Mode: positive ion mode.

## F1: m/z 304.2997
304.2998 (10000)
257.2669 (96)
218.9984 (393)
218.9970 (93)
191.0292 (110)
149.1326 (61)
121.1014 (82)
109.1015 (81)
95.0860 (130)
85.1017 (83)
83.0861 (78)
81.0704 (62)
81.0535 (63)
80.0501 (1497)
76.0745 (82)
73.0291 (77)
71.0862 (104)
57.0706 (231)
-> [M]+ of C21H38N: Cetylpyridinium, CCCCCCCCCCCCCCCC[n+]1ccccc1, or an isomer much like it. Class: Pyridines and derivatives. Estimated probability 0.92. Retention time: 1843 s.
Possible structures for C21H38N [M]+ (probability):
- Cetylpyridinium, CCCCCCCCCCCCCCCC[n+]1ccccc1: 92%
- not listed: 8%
Assigned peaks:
- 304.2998 precursor
- 149.1326 C11H17+ (loss of C10H21N)
- 121.1014 C9H13+ (loss of C12H25N)
- 109.1015 C8H13+ (loss of C13H25N)
- 95.0860 C7H11+
- 85.1017 C6H13+
- 83.0861 C6H11+
- 81.0704 C6H9+
- 80.0501 C5H6N+
- 71.0862 C5H11+
- 57.0706 C4H9+

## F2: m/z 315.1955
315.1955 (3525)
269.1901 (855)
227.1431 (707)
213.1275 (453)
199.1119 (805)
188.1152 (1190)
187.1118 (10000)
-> Level 2: 1,4a-dimethyl-9-oxo-7-propan-2-yl-3,4,10,10a-tetrahydro-2H-phenanthrene-1-carboxylic acid | C20H26O3 | [M+H]+ | c12cc(C(C)C)ccc1C1(C)CCCC(C)(C(=O)O)C1CC2=O Stereochemistry is not determined. Class: Lipids and lipid-like molecules / Prenol lipids. Retention time: 1838 s.
Assigned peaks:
- 315.1955 precursor
- 269.1901 C19H25O+ (loss of CH2O2)
- 227.1431 C16H19O+ (loss of C4H8O2)
- 213.1275 C15H17O+ (loss of C5H10O2)
- 199.1119 C14H15O+ (loss of C6H12O2)
- 187.1118 C13H15O+ (loss of C7H12O2)

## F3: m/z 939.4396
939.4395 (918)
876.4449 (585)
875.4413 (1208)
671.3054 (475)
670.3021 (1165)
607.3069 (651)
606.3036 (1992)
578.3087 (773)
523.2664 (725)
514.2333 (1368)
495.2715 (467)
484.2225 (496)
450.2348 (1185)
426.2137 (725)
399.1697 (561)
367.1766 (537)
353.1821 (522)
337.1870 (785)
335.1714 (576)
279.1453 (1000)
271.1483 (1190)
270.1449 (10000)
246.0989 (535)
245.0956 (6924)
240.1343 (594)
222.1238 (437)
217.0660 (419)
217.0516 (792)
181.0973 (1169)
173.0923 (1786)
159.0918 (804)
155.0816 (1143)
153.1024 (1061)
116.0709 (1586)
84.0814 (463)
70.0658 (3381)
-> Ion C44H63N10O11S+, likely [M+H]+ of C44H62N10O11S; structure open. Class: Carboxylic acids and derivatives. Estimated probability 0.99. Retention time: 672 s.
Assigned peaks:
- 939.4395 precursor
- 875.4413 C43H59N10O10+ (loss of CH4OS)
- 337.1870 C15H29O8+
- 240.1343 C11H18N3O3+
- 222.1238 C11H16N3O2+
- 217.0660 C16H9O+
- 181.0973 C9H13N2O2+
- 173.0923 C7H13N2O3+
- 159.0918 C10H11N2+
- 155.0816 C7H11N2O2+
- 153.1024 C8H13N2O+
- 116.0709 C5H10NO2+
- 84.0814 C5H10N+
- 70.0658 C4H8N+

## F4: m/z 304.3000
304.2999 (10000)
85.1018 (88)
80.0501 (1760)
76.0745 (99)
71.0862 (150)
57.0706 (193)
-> [M]+ of C21H38N: Cetylpyridinium, CCCCCCCCCCCCCCCC[n+]1ccccc1, or an isomer much like it. Class: Pyridines and derivatives. Estimated probability 0.98. Retention time: 1875 s.
Possible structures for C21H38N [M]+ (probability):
- Cetylpyridinium, CCCCCCCCCCCCCCCC[n+]1ccccc1: 98%
- not listed: 2%
Assigned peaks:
- 304.2999 precursor
- 85.1018 C6H13+
- 80.0501 C5H6N+
- 71.0862 C5H11+
- 57.0706 C4H9+

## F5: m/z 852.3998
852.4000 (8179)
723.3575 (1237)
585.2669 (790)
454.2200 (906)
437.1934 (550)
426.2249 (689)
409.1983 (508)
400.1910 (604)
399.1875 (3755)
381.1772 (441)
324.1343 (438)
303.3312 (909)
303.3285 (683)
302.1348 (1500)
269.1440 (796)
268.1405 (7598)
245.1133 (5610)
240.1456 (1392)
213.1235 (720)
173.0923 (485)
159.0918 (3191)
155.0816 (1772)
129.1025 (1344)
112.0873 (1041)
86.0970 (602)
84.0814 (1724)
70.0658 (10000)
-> Ion C39H54N11O11+, likely [M+H]+ of C39H53N11O11; structure open. Class: Polypeptides. Estimated probability 0.99. Retention time: 681 s.
Assigned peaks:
- 852.4000 precursor
- 245.1133 C10H17N2O5+
- 213.1235 C10H17N2O3+
- 173.0923 C7H13N2O3+
- 159.0918 C10H11N2+
- 155.0816 C7H11N2O2+
- 129.1025 C6H13N2O+
- 112.0873 C5H10N3+
- 86.0970 C5H12N+
- 84.0814 C5H10N+
- 70.0658 C4H8N+

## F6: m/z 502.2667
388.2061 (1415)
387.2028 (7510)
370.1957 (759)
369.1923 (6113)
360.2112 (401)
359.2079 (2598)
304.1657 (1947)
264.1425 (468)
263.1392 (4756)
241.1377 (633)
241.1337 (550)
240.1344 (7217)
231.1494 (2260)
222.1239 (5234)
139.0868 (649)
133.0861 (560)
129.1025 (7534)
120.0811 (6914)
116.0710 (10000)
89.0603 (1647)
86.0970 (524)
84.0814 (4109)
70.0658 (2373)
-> Ion C25H36N5O6+, likely [M+H]+ of C25H35N5O6; structure open. Estimated probability 0.94. Retention time: 568 s.
Possible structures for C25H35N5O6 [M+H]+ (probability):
- NCCCCC(NC(=O)C1CCC(=O)N1)C(=O)NC(Cc1ccccc1)C(=O)N1CCCC1C(=O)O (in silico): 20%
- not listed: 80%
Assigned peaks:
- 387.2028 C20H27N4O4+ (loss of C5H9NO2)
- 369.1923 C20H25N4O3+ (loss of C5H11NO3)
- 359.2079 C19H27N4O3+ (loss of C6H9NO3)
- 304.1657 C16H22N3O3+ (loss of C9H14N2O3)
- 263.1392 C14H19N2O3+
- 241.1337 C15H17N2O+
- 240.1344 C11H18N3O3+
- 231.1494 C14H19N2O+
- 222.1239 C11H16N3O2+
- 139.0868 C7H11N2O+
- 129.1025 C6H13N2O+
- 120.0811 C8H10N+
- 116.0710 C5H10NO2+
- 86.0970 C5H12N+
- 84.0814 C5H10N+
- 70.0658 C4H8N+

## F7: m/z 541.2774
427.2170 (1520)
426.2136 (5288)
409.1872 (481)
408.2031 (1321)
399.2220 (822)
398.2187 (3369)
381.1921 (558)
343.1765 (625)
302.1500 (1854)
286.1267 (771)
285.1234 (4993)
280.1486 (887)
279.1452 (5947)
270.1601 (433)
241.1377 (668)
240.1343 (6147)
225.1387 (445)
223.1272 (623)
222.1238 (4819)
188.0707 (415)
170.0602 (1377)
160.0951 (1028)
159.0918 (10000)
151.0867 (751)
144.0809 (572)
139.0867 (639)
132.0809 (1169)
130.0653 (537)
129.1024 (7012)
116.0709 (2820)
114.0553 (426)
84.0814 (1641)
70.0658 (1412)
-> Ion C27H37N6O6+, likely [M+H]+ of C27H36N6O6; structure open. Estimated probability 0.99. Retention time: 657 s.
Assigned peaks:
- 409.1872 C22H25N4O4+ (loss of C5H12N2O2)
- 408.2031 C22H26N5O3+ (loss of C5H11NO3)
- 398.2187 C21H28N5O3+ (loss of C6H9NO3)
- 343.1765 C18H23N4O3+ (loss of C9H14N2O3)
- 279.1452 C13H19N4O3+
- 240.1343 C11H18N3O3+
- 225.1387 C15H17N2+
- 222.1238 C11H16N3O2+
- 188.0707 C11H10NO2+
- 170.0602 C11H8NO+
- 159.0918 C10H11N2+
- 151.0867 C8H11N2O+
- 144.0809 C10H10N+
- 139.0867 C7H11N2O+
- 132.0809 C9H10N+
- 130.0653 C9H8N+
- 129.1024 C6H13N2O+
- 116.0709 C5H10NO2+
- 114.0553 C5H8NO2+
- 84.0814 C5H10N+
- 70.0658 C4H8N+

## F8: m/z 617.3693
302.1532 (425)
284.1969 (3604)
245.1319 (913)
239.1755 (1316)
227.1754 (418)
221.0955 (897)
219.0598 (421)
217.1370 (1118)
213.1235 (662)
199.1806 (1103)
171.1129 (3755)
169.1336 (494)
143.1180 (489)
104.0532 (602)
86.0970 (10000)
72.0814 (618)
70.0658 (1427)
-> Ion C28H53N6O7S+, likely [M+H]+ of C28H52N6O7S; structure open. Estimated probability 0.82. Retention time: 781 s.
Possible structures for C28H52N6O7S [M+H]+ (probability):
- CCC(C)C(NC(=O)C(C)N)C(=O)NC(C(=O)NCC(=O)NC(CC(C)C)C(=O)NC(CCSC)C(=O)O)C(C)CC: 19%
- CCC(C)C(NC(=O)C(C)NC(=O)C(N)C(C)C)C(=O)NC(C(=O)NC(CCSC)C(=O)NC(C)C(=O)O)C(C)CC (in silico): 3%
- not listed: 78%
Assigned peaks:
- 284.1969 C12H24N6O2+•
- 245.1319 C11H21N2O2S+
- 239.1755 C13H23N2O2+
- 227.1754 C12H23N2O2+
- 219.0598 C11H11N2OS+
- 217.1370 C10H21N2OS+
- 213.1235 C10H17N2O3+
- 199.1806 C11H23N2O+
- 171.1129 C8H15N2O2+
- 169.1336 C9H17N2O+
- 143.1180 C7H15N2O+
- 104.0532 C4H10NS+
- 86.0970 C5H12N+
- 72.0814 C4H10N+
- 70.0658 C4H8N+

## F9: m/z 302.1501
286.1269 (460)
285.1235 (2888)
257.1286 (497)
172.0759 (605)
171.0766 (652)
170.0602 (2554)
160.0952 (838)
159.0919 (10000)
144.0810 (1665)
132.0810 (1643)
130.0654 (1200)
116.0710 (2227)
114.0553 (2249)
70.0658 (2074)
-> [M+H]+ of C16H19N3O3. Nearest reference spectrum trp-pro, NC(Cc1c[nH]c2ccccc12)C(=O)N1CCCC1C(=O)O; the fit is partial, so an isomer is as likely. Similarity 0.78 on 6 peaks. Retention time: 550 s.
Assigned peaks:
- 285.1235 C16H17N2O3+ (loss of NH3)
- 257.1286 C15H17N2O2+ (loss of CH3NO)
- 170.0602 C11H8NO+ (loss of C5H12N2O2)
- 159.0919 C10H11N2+ (loss of C6H9NO3)
- 144.0810 C10H10N+ (loss of C6H10N2O3)
- 132.0810 C9H10N+ (loss of C7H10N2O3)

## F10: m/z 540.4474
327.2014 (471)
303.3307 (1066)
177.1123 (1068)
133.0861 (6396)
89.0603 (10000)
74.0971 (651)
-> Ion C28H62NO8+, likely [M+NH4]+ of C28H58O8; structure open. Class: Organooxygen compounds. Estimated probability 0.92. Retention time: 1832 s.
Possible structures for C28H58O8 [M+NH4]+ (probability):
- CCCCCCCCCCCCCCOCCOCCOCCOCCOCCOCCOCCO: 25%
- CCCCCCCCCCCCC(C)OCCOCCOCCOCCOCCOCCOCCO (in silico): 8%
- not listed: 67%
Assigned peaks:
- 327.2014 C14H31O8+

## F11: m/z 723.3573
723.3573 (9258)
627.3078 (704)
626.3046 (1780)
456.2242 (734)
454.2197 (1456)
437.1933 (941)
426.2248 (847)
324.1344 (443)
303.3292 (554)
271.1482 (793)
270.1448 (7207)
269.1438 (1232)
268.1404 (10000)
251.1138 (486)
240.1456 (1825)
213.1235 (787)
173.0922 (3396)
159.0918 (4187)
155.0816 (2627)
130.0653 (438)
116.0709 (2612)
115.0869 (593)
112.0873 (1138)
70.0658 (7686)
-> Ion C34H47N10O8+, likely [M+H]+ of C34H46N10O8; structure open. Class: Polypeptides. Estimated probability 0.99. Retention time: 679 s.
Possible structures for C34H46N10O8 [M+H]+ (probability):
- N=C(N)NCCCC(NC(=O)C1CCC(=O)N1)C(=O)NC(Cc1c[nH]c2ccccc12)C(=O)N1CCCC1C(=O)NCC(=O)N1CCCC1C(=O)O (in silico): 20%
- not listed: 80%
Assigned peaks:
- 723.3573 precursor
- 626.3046 C29H40N9O7+ (loss of C5H7NO)
- 426.2248 C20H32N3O7+
- 213.1235 C10H17N2O3+
- 173.0922 C7H13N2O3+
- 159.0918 C10H11N2+
- 155.0816 C7H11N2O2+
- 130.0653 C9H8N+
- 116.0709 C5H10NO2+
- 115.0869 C5H11N2O+
- 112.0873 C5H10N3+
- 70.0658 C4H8N+

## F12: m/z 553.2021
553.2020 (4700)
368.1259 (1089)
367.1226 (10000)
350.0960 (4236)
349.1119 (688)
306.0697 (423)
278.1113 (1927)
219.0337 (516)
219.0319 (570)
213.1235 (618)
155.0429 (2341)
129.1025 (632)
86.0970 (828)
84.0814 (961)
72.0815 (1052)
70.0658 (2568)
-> Ion C24H30N6NaO8+, likely [M+Na]+ of C24H30N6O8; structure open. Estimated probability 0.99. Retention time: 586 s.
Assigned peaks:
- 553.2020 precursor
- 367.1226 C13H20N4NaO7+ (loss of C11H10N2O)
- 306.0697 C8H12N5O8+
- 213.1235 C10H17N2O3+
- 155.0429 C4H8N2NaO3+
- 129.1025 C6H13N2O+
- 86.0970 C5H12N+
- 84.0814 C5H10N+
- 72.0815 C4H10N+
- 70.0658 C4H8N+

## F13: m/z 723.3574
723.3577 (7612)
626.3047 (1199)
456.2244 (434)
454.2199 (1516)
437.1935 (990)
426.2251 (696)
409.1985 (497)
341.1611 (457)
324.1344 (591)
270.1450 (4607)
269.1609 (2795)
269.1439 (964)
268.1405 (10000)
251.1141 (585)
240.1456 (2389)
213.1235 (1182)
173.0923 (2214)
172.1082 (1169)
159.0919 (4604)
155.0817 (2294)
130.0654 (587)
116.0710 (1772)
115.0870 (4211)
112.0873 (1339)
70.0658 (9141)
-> Ion C34H47N10O8+, likely [M+H]+ of C34H46N10O8; structure open. Estimated probability 0.98. Retention time: 707 s.
Possible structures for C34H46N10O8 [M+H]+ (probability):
- N=C(N)NCCCC(NC(=O)C1CCC(=O)N1)C(=O)NC(Cc1c[nH]c2ccccc12)C(=O)N1CCCC1C(=O)NCC(=O)N1CCCC1C(=O)O (in silico): 20%
- not listed: 80%
Assigned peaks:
- 723.3577 precursor
- 626.3047 C29H40N9O7+ (loss of C5H7NO)
- 270.1450 C12H20N3O4+
- 213.1235 C10H17N2O3+
- 173.0923 C7H13N2O3+
- 172.1082 C7H14N3O2+
- 159.0919 C10H11N2+
- 155.0817 C7H11N2O2+
- 130.0654 C9H8N+
- 116.0710 C5H10NO2+
- 115.0870 C5H11N2O+
- 112.0873 C5H10N3+
- 70.0658 C4H8N+

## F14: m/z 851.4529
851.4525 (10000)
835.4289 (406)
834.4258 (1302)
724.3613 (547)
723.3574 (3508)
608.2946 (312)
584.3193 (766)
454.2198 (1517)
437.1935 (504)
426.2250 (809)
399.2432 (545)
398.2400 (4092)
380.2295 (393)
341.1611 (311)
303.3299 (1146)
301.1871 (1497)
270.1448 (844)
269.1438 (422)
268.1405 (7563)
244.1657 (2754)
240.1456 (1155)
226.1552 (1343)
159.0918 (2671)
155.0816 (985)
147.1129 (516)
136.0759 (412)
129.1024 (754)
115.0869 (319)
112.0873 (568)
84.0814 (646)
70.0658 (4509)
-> Ion C40H59N12O9+, likely [M+H]+ of C40H58N12O9; structure open. Estimated probability 0.98. Retention time: 553 s.
Possible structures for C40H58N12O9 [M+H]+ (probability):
- N=C(N)NCCCC(NC(=O)C1CCC(=O)N1)C(=O)NC(Cc1c[nH]c2ccccc12)C(=O)N1CCCC1C(=O)NCC(=O)N1CCCC1C(=O)NC(CCCCN)C(=O)O (in silico): 16%
- not listed: 84%
Assigned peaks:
- 851.4525 precursor
- 834.4258 C40H56N11O9+ (loss of NH3)
- 723.3574 C34H47N10O8+ (loss of C6H12N2O)
- 244.1657 C11H22N3O3+
- 226.1552 C11H20N3O2+
- 159.0918 C10H11N2+
- 155.0816 C7H11N2O2+
- 147.1129 C6H15N2O2+
- 136.0759 C8H10NO+
- 129.1024 C6H13N2O+
- 115.0869 C5H11N2O+
- 112.0873 C5H10N3+
- 84.0814 C5H10N+
- 70.0658 C4H8N+

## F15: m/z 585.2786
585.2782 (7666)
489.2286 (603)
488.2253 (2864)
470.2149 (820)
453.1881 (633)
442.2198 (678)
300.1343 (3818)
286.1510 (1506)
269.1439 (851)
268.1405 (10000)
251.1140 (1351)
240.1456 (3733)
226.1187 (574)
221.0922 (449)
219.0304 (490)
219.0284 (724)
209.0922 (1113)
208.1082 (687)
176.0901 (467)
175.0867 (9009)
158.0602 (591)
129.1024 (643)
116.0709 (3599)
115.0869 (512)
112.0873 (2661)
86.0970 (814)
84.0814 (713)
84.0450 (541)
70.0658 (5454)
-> Ion C27H37N8O7+, likely [M+H]+ of C27H36N8O7; structure open. Class: Polypeptides. Estimated probability 0.96. Retention time: 578 s.
Possible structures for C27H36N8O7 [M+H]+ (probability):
- N=C(N)NCCCC(NC(=O)C1CCC(=O)N1)C(=O)NC(Cc1c[nH]c2ccc(O)cc12)C(=O)N1CCCC1C(=O)O (in silico): 21%
- not listed: 79%
Assigned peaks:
- 585.2782 precursor
- 488.2253 C22H30N7O6+ (loss of C5H7NO)
- 470.2149 C22H28N7O5+ (loss of C5H9NO2)
- 442.2198 C21H28N7O4+ (loss of C6H9NO3)
- 226.1187 C10H16N3O3+
- 221.0922 C11H13N2O3+
- 209.0922 C10H13N2O3+
- 208.1082 C10H14N3O2+
- 175.0867 C10H11N2O+
- 158.0602 C10H8NO+
- 129.1024 C6H13N2O+
- 116.0709 C5H10NO2+
- 115.0869 C5H11N2O+
- 112.0873 C5H10N3+
- 86.0970 C5H12N+
- 84.0814 C5H10N+
- 84.0450 C4H6NO+
- 70.0658 C4H8N+

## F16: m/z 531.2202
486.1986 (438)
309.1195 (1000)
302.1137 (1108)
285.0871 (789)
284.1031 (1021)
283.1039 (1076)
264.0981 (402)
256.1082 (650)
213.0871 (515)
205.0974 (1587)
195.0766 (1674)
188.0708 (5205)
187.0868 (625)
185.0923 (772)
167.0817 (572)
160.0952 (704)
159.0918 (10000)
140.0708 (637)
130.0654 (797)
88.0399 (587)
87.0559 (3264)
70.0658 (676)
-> Ion C24H31N6O8+, likely [M+H]+ of C24H30N6O8; structure open. Estimated probability 0.99. Retention time: 585 s.
Possible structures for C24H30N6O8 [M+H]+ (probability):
- CC(O)C(NC(=O)C1CCC(=O)N1)C(=O)NC(CC(N)=O)C(=O)NC(Cc1c[nH]c2ccccc12)C(=O)O (in silico): 17%
- not listed: 83%
Assigned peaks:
- 486.1986 C23H28N5O7+ (loss of CH3NO)
- 309.1195 C13H17N4O5+
- 285.0871 C15H13N2O4+
- 284.1031 C15H14N3O3+
- 283.1039 C11H15N4O5+
- 264.0981 C12H14N3O4+
- 256.1082 C14H14N3O2+
- 213.0871 C9H13N2O4+
- 205.0974 C11H13N2O2+
- 195.0766 C9H11N2O3+
- 188.0708 C11H10NO2+
- 187.0868 C11H11N2O+
- 185.0923 C8H13N2O3+
- 167.0817 C8H11N2O2+
- 159.0918 C10H11N2+
- 140.0708 C7H10NO2+
- 130.0654 C9H8N+
- 88.0399 C3H6NO2+
- 87.0559 C3H7N2O+
- 70.0658 C4H8N+

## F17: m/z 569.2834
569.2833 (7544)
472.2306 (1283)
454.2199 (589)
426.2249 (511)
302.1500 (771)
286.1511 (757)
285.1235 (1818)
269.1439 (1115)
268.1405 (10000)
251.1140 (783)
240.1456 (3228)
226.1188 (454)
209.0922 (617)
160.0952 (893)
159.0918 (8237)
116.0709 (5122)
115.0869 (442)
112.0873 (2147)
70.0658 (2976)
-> Ion C27H37N8O6+, likely [M+H]+ of C27H36N8O6; structure open. Estimated probability 0.99. Retention time: 672 s.
Possible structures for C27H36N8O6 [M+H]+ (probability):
- N=C(N)NCCCC(NC(=O)C1CCC(=O)N1)C(=O)NC(Cc1c[nH]c2ccccc12)C(=O)N1CCCC1C(=O)O (in silico): 21%
- not listed: 79%
Assigned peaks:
- 569.2833 precursor
- 472.2306 C22H30N7O5+ (loss of C5H7NO)
- 454.2199 C22H28N7O4+ (loss of C5H9NO2)
- 426.2249 C21H28N7O3+ (loss of C6H9NO3)
- 268.1405 C11H18N5O3+
- 251.1140 C11H15N4O3+
- 226.1188 C10H16N3O3+
- 209.0922 C10H13N2O3+
- 159.0918 C10H11N2+
- 116.0709 C5H10NO2+
- 115.0869 C5H11N2O+
- 112.0873 C5H10N3+
- 70.0658 C4H8N+

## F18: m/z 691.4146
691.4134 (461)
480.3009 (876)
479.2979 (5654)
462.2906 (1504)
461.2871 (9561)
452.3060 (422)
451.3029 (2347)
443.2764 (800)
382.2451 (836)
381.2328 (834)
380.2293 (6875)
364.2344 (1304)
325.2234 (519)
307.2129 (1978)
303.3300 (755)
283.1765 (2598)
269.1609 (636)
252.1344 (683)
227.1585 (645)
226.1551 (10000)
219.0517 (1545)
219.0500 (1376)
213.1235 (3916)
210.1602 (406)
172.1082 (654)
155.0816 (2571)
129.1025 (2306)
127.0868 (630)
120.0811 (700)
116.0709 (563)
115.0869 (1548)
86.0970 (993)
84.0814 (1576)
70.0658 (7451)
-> Ion C33H55N8O8+, likely [M+H]+ of C33H54N8O8; structure open. Class: Polypeptides. Estimated probability 0.98. Retention time: 640 s.
Possible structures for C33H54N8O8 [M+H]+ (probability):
- CC(C)C(NC(=O)C(CCCCN)NC(=O)C1CCCN1C(=O)CNC(=O)C1CCCN1)C(=O)N1CCCC1C(=O)N1CCCC1C(=O)O (in silico): 21%
- not listed: 79%
Assigned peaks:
- 691.4134 precursor
- 479.2979 C23H39N6O5+
- 443.2764 C22H39N2O7+
- 325.2234 C15H33O7+
- 252.1344 C12H18N3O3+
- 226.1551 C11H20N3O2+
- 219.0517 C9H7N4O3+
- 219.0500 C8H11O7+
- 213.1235 C10H17N2O3+
- 210.1602 C11H20N3O+
- 172.1082 C7H14N3O2+
- 155.0816 C7H11N2O2+
- 129.1025 C6H13N2O+
- 127.0868 C6H11N2O+
- 120.0811 C8H10N+
- 116.0709 C5H10NO2+
- 115.0869 C5H11N2O+
- 86.0970 C5H12N+
- 84.0814 C5H10N+
- 70.0658 C4H8N+

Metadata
Organism or sample type: Vipera
Mass spectrometer: Q Exactive HF
Preparation in this study: Venom samples analysed native or reduced with TCEP; top-down LC-MS/MS on Q Exactive HF.
Run details: material: venom; treatment: native (not reduced)
Dataset: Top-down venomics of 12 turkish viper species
Tags: Venom, Top-down proteomics, Top-down venomics
